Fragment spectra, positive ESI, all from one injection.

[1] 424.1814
107.086,88 C8H11+
121.101,325 C9H13+
149.060,349 C9H9O2+
151.112,147 C10H15O+
163.148,107 C12H19+
167.143,161 C11H19O+
173.132,78 C13H17+
177.055,524 C10H9O3+
191.070,607 C11H11O3+
191.143,151 C13H19O+
195.065,82 C10H11O4+
209.081,999 C11H13O4+
209.153,613 C13H21O2+
227.091,316 C11H15O5+
What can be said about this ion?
Likely formula C17H26O11 ([M+NH4]+, ion C17H30NO11+). Confidence 0.99. Retention 165 s.
Candidates for C17H26O11 [M+NH4]+, with the chance of each: Ipolamiide, COC(=O)C1=COC(OC2OC(CO)C(O)C(O)C2O)C2C(C)(O)CCC12O: 10%; Shanzhiside methyl ester, COC(=O)C1=COC(OC2OC(CO)C(O)C(O)C2O)C2C1C(O)CC2(C)O: 5%; 5,9-epi-penstemoside, COC(=O)C1=COC(OC2OC(CO)C(O)C(O)C2O)C2C(C)CC(O)C12O: 5%; COC(=O)C1=COC(OC2OC(CO)C(O)C(O)C2O)C2C(C)C(O)CC12O: 3%; not listed: 77%

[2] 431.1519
95.128,11
108.865,9
147.042,108 C7H8NaO2+
165.052,22
203.053,359 C6H12NaO6+
207.064,57 C9H12NaO4+
222.062,9
233.078,342 C11H14NaO4+
251.089,565 C11H16NaO5+
286.069,11
431.152,999 C17H28NaO11+ (precursor)
What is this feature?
Likely formula C17H28O11 ([M+Na]+, ion C17H28NaO11+). Confidence 0.98. Retention 152 s.

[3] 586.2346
85.029,99 C4H5O2+
91.040,52 C3H7O3+
97.029,60 C5H5O2+
127.039,54 C6H7O3+
140.068,39
145.050,81 C6H9O4+
149.060,107 C9H9O2+
159.044,24
163.060,59 C6H11O5+
177.055,269 C10H9O3+
191.070,232 C11H11O3+
195.065,174 C10H11O4+
209.081,999 C11H13O4+
227.091,18
Which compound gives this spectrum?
Likely formula C23H36O16 ([M+NH4]+, ion C23H40NO16+). Confidence 0.99. Retention 163 s.
Candidates for C23H36O16 [M+NH4]+, with the chance of each: COC(=O)C1=COC(OC2OC(COC3OC(CO)C(O)C(O)C3O)C(O)C(O)C2O)C2C(C)(O)CCC12O: 12%; COC(=O)C1=COC(OC2OC(COC3OC(CO)C(O)C(O)C3O)C(O)C(O)C2O)C2C(C)C(O)CC12O: 6%; not listed: 82%

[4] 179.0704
91.055,600 C7H7+ (loss of C3H4O3)
95.086,326 C7H11+ (loss of C3O3)
105.070,587 C8H9+ (loss of C2H2O3)
109.065,391 C7H9O+ (loss of C3H2O2)
119.049,786 C8H7O+ (loss of C2H4O2)
123.081,199 C8H11O+ (loss of C2O2)
128.951,517
133.065,406 C9H9O+ (loss of CH2O2)
135.080,252 C9H11O+ (loss of CO2)
137.060,246 C8H9O2+ (loss of C2H2O)
147.044,920 C9H7O2+ (loss of CH4O)
151.076,403 C9H11O2+ (loss of CO)
161.060,244 C10H9O2+ (loss of H2O)
179.070,999 C10H11O3+ (precursor)
Best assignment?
Ion formula C10H11O3+; adduct and structure open. Confidence 1.00. Retention 152 s.

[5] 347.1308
81.070,18
93.070,24
121.101,26
137.096,19
149.096,26
167.068,26
167.107,51 C10H15O2+
185.043,39
185.078,116 C7H14NaO4+
185.117,29
203.053,119 C6H12NaO6+
285.131,56 C12H22NaO6+ (loss of CH2O3)
301.126,999 C12H22NaO7+ (loss of CH2O2)
347.131,803 C13H24NaO9+ (precursor)
Best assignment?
Likely formula C13H24O9 ([M+Na]+, ion C13H24NaO9+). Confidence 0.98. Retention 166 s.
Candidates for C13H24O9 [M+Na]+, with the chance of each: O=C(O)C(O)CCCCCOC1OC(CO)C(O)C(O)C1O (in silico): 11%; not listed: 89%

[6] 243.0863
95.050,74 C6H7O+
109.065,188 C7H9O+
123.044,162 C7H7O2+
137.060,187 C8H9O2+
145.966,137
147.044,127 C9H7O2+ (loss of C2H8O4)
149.961,87
151.039,72 C8H7O3+ (loss of C3H8O3)
165.055,381 C9H9O3+ (loss of C2H6O3)
175.039,999 C10H7O3+ (loss of CH8O3)
191.971,76
193.050,605 C10H9O4+ (loss of CH6O2)
211.060,138 C10H11O5+ (loss of CH4O)
219.966,82
What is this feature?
Ion formula C11H15O6+; adduct and structure open. Confidence 1.00. Retention 158 s.

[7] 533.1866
81.034,20
85.029,53 C4H5O2+
97.029,26
127.039,25
131.049,31
133.065,54 C9H9O+
149.060,106 C9H9O2+
159.044,219 C10H7O2+
177.055,390 C10H9O3+
191.070,999 C11H11O3+
195.065,455 C10H11O4+
209.081,136 C11H13O4+
321.097,28
339.108,20
Which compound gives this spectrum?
Ion formula C23H33O14+; adduct and structure open. Confidence 1.00. Retention 166 s.

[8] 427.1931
177.128,23 C12H17O+
203.052,164 C6H12NaO6+
217.120,20
247.057,59
397.183,527 C18H30NaO8+ (loss of CH2O)
427.194,999 C19H32NaO9+ (precursor)
Which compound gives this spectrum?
Likely formula C19H32O9 ([M+Na]+, ion C19H32NaO9+). Confidence 0.97. Retention 145 s.

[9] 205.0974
105.935,12
118.065,164 C8H8N+ (loss of C3H5NO2)
128.951,22
130.065,13 C9H8N+ (loss of C2H5NO2)
132.081,46 C9H10N+ (loss of C2H3NO2)
142.065,15 C10H8N+ (loss of CH5NO2)
143.073,14
144.081,141 C10H10N+ (loss of CH3NO2)
146.060,999 C9H8NO+ (loss of C2H5NO)
159.092,80 C10H11N2+ (loss of CH2O2)
160.075,13 C10H10NO+ (loss of CH3NO)
163.940,37
170.060,49 C11H8NO+ (loss of H2O + NH3)
188.071,946 C11H10NO2+ (loss of NH3)
Best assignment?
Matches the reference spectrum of Tryptophan. Formula C11H12N2O2, ion [M+H]+, structure NC(Cc1c[nH]c2ccccc12)C(=O)O. Ambiguous: O=C(O)CNCc1c[nH]c2ccccc12 fits too. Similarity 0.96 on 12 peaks. Retention 122 s.

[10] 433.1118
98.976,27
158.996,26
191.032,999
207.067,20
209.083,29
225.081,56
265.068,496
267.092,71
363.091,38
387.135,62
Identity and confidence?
Unassigned. Retention 164 s.

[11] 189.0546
103.055,7
118.042,6
129.034,255 C9H5O+ (loss of C2H4O2)
131.049,28 C9H7O+ (loss of C2H2O2)
146.036,7
161.060,109 C10H9O2+ (loss of CO)
189.055,999 C11H9O3+ (precursor)
Annotation?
Ion formula C11H9O3+; adduct and structure open. Confidence 1.00. Retention 148 s.

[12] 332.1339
85.029,999 C4H5O2+
91.039,98 C3H7O3+
97.029,315 C5H5O2+
107.049,412 C7H7O+
109.029,62 C6H5O2+
127.039,349 C6H7O3+
145.050,399 C6H9O4+
152.070,90 C8H10NO2+
153.055,184 C8H9O3+
170.081,167 C8H12NO3+
173.060,92 C11H9O2+
180.086,107
310.664,88
327.801,64
Annotation?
Ion formula C14H22NO8+; adduct and structure open. Confidence 1.00. Retention 122 s.

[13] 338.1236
85.029,163 C4H5O2+
131.034,25 C5H7O4+
135.841,14
139.906,13
158.060,115 C10H8NO+
176.071,27 C10H10NO2+
183.852,16
190.086,180 C11H12NO2+
208.097,483 C11H14NO3+
212.042,14
229.976,15
310.660,17
338.123,999 C16H20NO7+ (precursor)
What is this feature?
Ion formula C16H20NO7+; adduct and structure open. Confidence 1.00. Retention 128 s.

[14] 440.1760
91.055,23
109.065,87 C7H9O+
123.044,48 C7H7O2+
137.060,105 C8H9O2+
147.044,81 C9H7O2+
149.060,24
151.039,34
165.055,331 C9H9O3+
175.039,702 C10H7O3+
193.050,999 C10H9O4+
207.065,225 C11H11O4+
211.060,126 C10H11O5+
225.076,508 C11H13O5+
243.086,265 C11H15O6+
Best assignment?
Likely formula C17H26O12 ([M+NH4]+, ion C17H30NO12+). Class: Prenol lipids. Confidence 1.00. Retention 159 s.
Candidates for C17H26O12 [M+NH4]+, with the chance of each: Lamiide, COC(=O)C1=COC(OC2OC(CO)C(O)C(O)C2O)C2C1(O)CC(O)C2(C)O: 15%; COC(=O)C1=COC(OC2OC(CO)C(O)C(O)C2O)C2C(C)(O)CC(O)C12O: 5%; COC(=O)C1=COC(OC2OC(CO)C(O)C(O)C2O)C2C(C)C(O)C(O)C12O: 3%; not listed: 77%

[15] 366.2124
81.070,783 C6H9+
83.050,350 C5H7O+
85.029,165 C4H5O2+
91.055,153 C7H7+
93.070,999 C7H9+
95.050,313 C6H7O+
95.086,153 C7H11+
105.070,252 C8H9+
107.086,373 C8H11+
109.102,154 C8H13+
123.081,116 C8H11O+
123.117,727 C9H15+
133.101,589 C10H13+
151.112,277 C10H15O+
Identity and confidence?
Level 3: related to the [M+NH4]+ ion of [(2S,3R,4S,5S,6R)-3,4,5-trihydroxy-6-(hydroxymethyl)oxan-2-yl] (2E,6E)-8-hydroxy-2,6-dimethylocta-2,6-dienoate, CC(=CCO)CCC=C(C)C(=O)OC1OC(CO)C(O)C(O)C1O, with +H2 (+2.0157 Da). Likely C16H28O8, observed as [M+NH4]+. The formula is firmer than the structure. Retention 161 s.

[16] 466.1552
85.029,307 C4H5O2+
87.045,443 C4H7O2+
97.029,811 C5H5O2+
109.029,21
111.044,29
115.039,999 C5H7O3+
127.039,72 C6H7O3+
133.050,619 C5H9O4+
137.023,271 C7H5O3+
145.049,68 C6H9O4+
150.076,215 C5H12NO4+
155.034,881 C7H7O4+
241.071,23
259.080,20
Annotation?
Ion formula C18H28NO13+; adduct and structure open. Confidence 1.00. Retention 150 s.

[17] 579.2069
93.070,20
121.065,44 C8H9O+
131.049,46 C9H7O+
133.065,34
135.044,26
149.060,291 C9H9O2+
159.044,225 C10H7O2+
177.055,687 C10H9O3+
191.070,999 C11H11O3+
195.065,384 C10H11O4+
203.070,17
209.081,831 C11H13O4+
321.104,27
349.106,17
Which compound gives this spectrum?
Ion formula C28H35O13+; adduct and structure open. Confidence 1.00. Retention 169 s.

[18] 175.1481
81.070,21
83.086,27 C6H11+ (loss of C7H8)
91.055,51 C7H7+ (loss of C6H12)
95.086,29 C7H11+ (loss of C6H8)
105.070,131 C8H9+ (loss of C5H10)
107.086,24
119.050,21
119.086,674 C9H11+ (loss of C4H8)
121.102,21
133.101,616 C10H13+ (loss of C3H6)
147.044,59
147.117,91 C11H15+ (loss of C2H4)
173.133,19
175.148,999 C13H19+ (precursor)
What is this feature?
Ion formula C13H19+; adduct and structure open. Confidence 1.00. Retention 168 s.
Candidates for C13H20O [M+H-H2O]+, with the chance of each: 2,5,5-trimethyl-1,3,6,7-tetrahydronaphthalen-2-ol, CC1(O)CC=C2C(=CCCC2(C)C)C1: 12%; CC1=CC2=CC(O)CC(C)(C)C2CC1 (in silico): 3%; not listed: 85%

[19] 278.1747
85.029,14
85.065,28 C5H9O+
148.112,174 C10H14N+
169.933,6
183.913,14
195.912,6
213.923,46
231.938,5
232.170,399 C15H22NO+ (loss of CH2O2)
236.939,9
278.175,999 C16H24NO3+ (precursor)
Annotation?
Ion formula C16H24NO3+; adduct and structure open. Confidence 0.96. Retention 166 s.

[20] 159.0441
77.039,50 C6H5+ (loss of C4H2O2)
79.055,30
90.948,17
95.050,144
102.047,19
103.055,589 C8H7+ (loss of C2O2)
107.951,22
128.951,94
131.049,708 C9H7O+ (loss of CO)
135.946,36
146.036,22
146.962,17
149.060,58
159.044,999 C10H7O2+ (precursor)
What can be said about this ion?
Ion formula C10H7O2+; adduct and structure open. Confidence 1.00. Possibly an in-source product of scan 17. Retention 170 s.

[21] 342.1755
81.071,48 C6H9+
85.029,51 C4H5O2+
86.097,10
97.029,18
99.081,215 C6H11O+
109.065,103 C7H9O+
117.091,999 C6H13O2+
127.039,12
127.076,410 C7H11O2+
145.050,11
145.086,10
163.096,109 C7H15O4+
180.102,56 C10H14NO2+
Annotation?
Likely formula C13H24O9 ([M+NH4]+, ion C13H28NO9+). Confidence 0.99. Retention 166 s.

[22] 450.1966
109.065,99 C7H9O+
123.044,42 C7H7O2+
137.060,148 C8H9O2+
147.044,88 C9H7O2+
165.055,999 C9H9O3+
175.039,97 C10H7O3+
179.070,109 C10H11O3+
183.065,96 C9H11O4+
189.055,33
193.050,528 C10H9O4+
197.081,44 C10H13O4+
207.065,394 C11H11O4+
211.060,28
225.076,245 C11H13O5+
What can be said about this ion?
Likely formula C19H28O11 ([M+NH4]+, ion C19H32NO11+). Confidence 0.94. Retention 160 s.
Candidates for C19H28O11 [M+NH4]+, with the chance of each: CCOC1C=C(CO)C2C(OC3OC(CO)C(O)C(O)C3O)OC=C(C(=O)OC)C12: 16%; CCOC1C=C(C)C2C(OC3OC(CO)C(O)C(O)C3O)OC=C(C(=O)OC)C12O: 11%; CCOC1C2C(C(=O)OC)=COC(OC3OC(CO)C(O)C(O)C3O)C2C2(C)OC12 (in silico): 6%; CC=C1C(OC2OC(CO)C(O)C(O)C2O)OC=C(C(=O)OC)C1CC(=O)OCC: 6%; not listed: 61%

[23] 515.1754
81.034,39
85.029,76 C4H5O2+
97.029,43 C5H5O2+
105.070,27
127.039,44 C6H7O3+
131.049,47 C9H7O+
133.065,85 C9H9O+
149.060,62 C9H9O2+
159.044,244 C10H7O2+
177.055,287 C10H9O3+
191.070,999 C11H11O3+
195.065,595 C10H11O4+
209.081,82 C11H13O4+
321.097,32
Best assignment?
Ion formula C23H31O13+; adduct and structure open. Confidence 0.98. Retention 170 s.

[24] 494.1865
85.029,999 C4H5O2+
91.039,46 C3H7O3+
95.013,64 C5H3O2+
97.029,353 C5H5O2+
109.029,68 C6H5O2+
113.024,46 C5H5O3+
121.065,269 C8H9O+
127.039,462 C6H7O3+
141.018,666 C6H5O4+
145.050,619 C6H9O4+
159.029,180 C6H7O5+
163.060,116 C6H11O5+
187.076,59 C12H11O2+
377.759,43
Annotation?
Likely formula C20H28O13 ([M+NH4]+, ion C20H32NO13+). Confidence 1.00. Retention 144 s.

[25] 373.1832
186.884,7
193.121,24 C10H18NaO2+
195.136,203 C10H20NaO2+
201.037,345 C6H10NaO6+
203.053,67 C6H12NaO6+
329.288,7
373.183,999 C16H30NaO8+ (precursor)
Annotation?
Likely formula C16H30O8 ([M+Na]+, ion C16H30NaO8+). Class: Fatty Acyls. Confidence 1.00. Retention 159 s.

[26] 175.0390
79.055,18
91.055,728 C7H7+ (loss of C3O3)
101.024,12
113.060,23
119.049,422 C8H7O+ (loss of C2O2)
126.956,24
129.034,18
147.044,999 C9H7O2+ (loss of CO)
165.055,20
175.039,185 C10H7O3+ (precursor)
Best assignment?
Ion formula C10H7O3+; adduct and structure open. Confidence 1.00. Retention 148 s.

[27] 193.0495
79.055,63 C6H7+
81.071,140
91.055,120 C7H7+
95.050,54 C6H7O+ (loss of C4H2O3)
109.065,442 C7H9O+ (loss of C3O3)
119.049,133 C8H7O+ (loss of C2H2O3)
121.065,133 C8H9O+ (loss of C2O3)
123.044,93 C7H7O2+ (loss of C3H2O2)
137.060,463 C8H9O2+ (loss of C2O2)
147.044,195 C9H7O2+ (loss of CH2O2)
149.060,21
165.055,999 C9H9O3+ (loss of CO)
175.039,78 C10H7O3+ (loss of H2O)
193.050,951 C10H9O4+ (precursor)
What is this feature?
Ion formula C10H9O4+; adduct and structure open. May be an in-source fragment. Confidence 1.00. Retention 160 s.

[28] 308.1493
85.065,17 C5H9O+
87.045,120 C4H7O2+
93.070,16 C7H9+
158.060,80 C10H8NO+
178.086,58 C10H12NO2+
190.086,235 C11H12NO2+
192.102,13 C11H14NO2+
220.905,16
221.078,11
222.113,192 C12H16NO3+ (loss of C4H6O2)
262.144,47 C15H20NO3+ (loss of CH2O2)
267.083,26
276.123,47 C15H18NO4+ (loss of CH4O)
308.149,999 C16H22NO5+ (precursor)
Best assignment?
Ion formula C16H22NO5+; adduct and structure open. Confidence 0.99. Retention 147 s.

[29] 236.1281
84.960,13
166.946,7
174.128,121 C12H16N+ (loss of CH2O3)
188.107,53 C12H14NO+ (loss of CH4O2)
194.941,17
206.118,222 C12H16NO2+ (loss of CH2O)
212.946,10
217.957,8
218.118,14 C13H16NO2+ (loss of H2O)
236.128,999 C13H18NO3+ (precursor)
Which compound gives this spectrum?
Likely formula C13H17NO3 ([M+H]+, ion C13H18NO3+). Confidence 0.86. Retention 150 s.

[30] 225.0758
91.055,101 C7H7+
109.065,172 C7H9O+
119.049,146 C8H7O+
121.029,74 C7H5O2+
123.044,98 C7H7O2+
137.060,202 C8H9O2+ (loss of C3H4O3)
147.044,608 C9H7O2+ (loss of C2H6O3)
153.055,67 C8H9O3+ (loss of C3H4O2)
165.055,719 C9H9O3+ (loss of C2H4O2)
175.039,501 C10H7O3+ (loss of CH6O2)
179.070,335 C10H11O3+ (loss of CH2O2)
193.050,999 C10H9O4+ (loss of CH4O)
207.065,687 C11H11O4+ (loss of H2O)
211.060,100 C10H11O5+ (loss of CH2)
Identity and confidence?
Likely formula C11H12O5 ([M+H]+, ion C11H13O5+). Confidence 0.85. Retention 96 s.
Candidates for C11H12O5 [M+H]+, with the chance of each: COC1OC(=O)c2c(O)c(C)c(O)c(C)c21 (in silico): 7%; COC(=O)C1=COC2OCC34OC3CC1C24: 6%; COC(=O)c1c(C)cc(=O)c(O)c(O)c1C: 4%; not listed: 83%

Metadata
Species: Stachytarpheta cayennensis
Instrument: Q Exactive
Extract: methanol-water (4:1)
Latitude and longitude as deposited: 21.63 N, 158.05 W
Material: plant
Method: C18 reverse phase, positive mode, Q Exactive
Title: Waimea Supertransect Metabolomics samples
